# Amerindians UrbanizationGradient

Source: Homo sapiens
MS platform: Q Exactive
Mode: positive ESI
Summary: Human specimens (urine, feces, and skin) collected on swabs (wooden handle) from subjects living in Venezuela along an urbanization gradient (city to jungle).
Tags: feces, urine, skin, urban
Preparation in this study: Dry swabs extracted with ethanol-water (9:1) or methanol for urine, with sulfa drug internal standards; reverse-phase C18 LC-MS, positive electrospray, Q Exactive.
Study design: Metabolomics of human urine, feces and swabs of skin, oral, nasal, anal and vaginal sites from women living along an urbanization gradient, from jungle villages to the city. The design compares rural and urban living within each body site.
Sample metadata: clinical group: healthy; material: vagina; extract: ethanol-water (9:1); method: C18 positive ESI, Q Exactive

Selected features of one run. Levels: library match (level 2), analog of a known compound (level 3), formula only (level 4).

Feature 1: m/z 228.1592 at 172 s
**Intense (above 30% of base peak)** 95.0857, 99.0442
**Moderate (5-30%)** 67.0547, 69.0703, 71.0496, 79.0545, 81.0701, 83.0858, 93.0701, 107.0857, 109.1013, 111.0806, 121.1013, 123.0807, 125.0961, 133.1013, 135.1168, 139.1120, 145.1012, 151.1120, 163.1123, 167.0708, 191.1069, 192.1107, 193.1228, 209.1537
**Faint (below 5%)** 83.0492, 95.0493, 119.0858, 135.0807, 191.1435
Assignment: The ion is C12H22NO3+.
Peak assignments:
  67.0547 C5H7+
  69.0703 C5H9+
  71.0496 C4H7O+
  79.0545 C6H7+
  81.0701 C6H9+
  83.0492 C5H7O+
  83.0858 C6H11+
  93.0701 C7H9+
  95.0493 C6H7O+
  95.0857 C7H11+
  99.0442 C5H7O2+
  107.0857 C8H11+
  109.1013 C8H13+
  111.0806 C7H11O+
  119.0858 C9H11+
  135.0807 C9H11O+ loss of C3H11NO2
  135.1168 C10H15+ loss of C2H7NO3
  139.1120 C9H15O+ loss of C3H7NO2
  145.1012 C11H13+ loss of CH9NO3
  151.1120 C10H15O+ loss of C2H7NO2
  163.1123 C11H15O+ loss of CH7NO2
  193.1228 C12H17O2+ loss of H2O + NH3

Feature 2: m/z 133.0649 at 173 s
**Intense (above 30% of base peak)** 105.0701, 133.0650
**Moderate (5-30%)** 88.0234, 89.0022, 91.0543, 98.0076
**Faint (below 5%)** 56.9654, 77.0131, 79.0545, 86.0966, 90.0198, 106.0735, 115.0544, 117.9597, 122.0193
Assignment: The ion is C9H9O+.
Peak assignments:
  79.0545 C6H7+ loss of C3H2O
  91.0543 C7H7+ loss of C2H2O
  105.0701 C8H9+ loss of CO
  115.0544 C9H7+ loss of H2O
  133.0650 C9H9O+ (precursor)

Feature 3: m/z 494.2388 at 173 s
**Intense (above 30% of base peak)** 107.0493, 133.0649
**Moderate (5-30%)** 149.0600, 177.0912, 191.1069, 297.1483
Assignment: 1,7-bis(4-hydroxyphenyl)-5-[(2R,3R,4S,5S,6R)-3,4,5-trihydroxy-6-(hydroxymethyl)oxan-2-yl]oxyheptan-3-one, C25H32O9, [M+NH4]+, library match (level 2). SMILES O=C(CCc1ccc(O)cc1)CC(CCc1ccc(O)cc1)OC1OC(CO)C(O)C(O)C1O A positional isomer or stereoisomer could give the same spectrum.
Peak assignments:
  107.0493 C7H7O+
  133.0649 C9H9O+
  149.0600 C9H9O2+
  177.0912 C11H13O2+
  191.1069 C12H15O2+
  297.1483 C19H21O3+
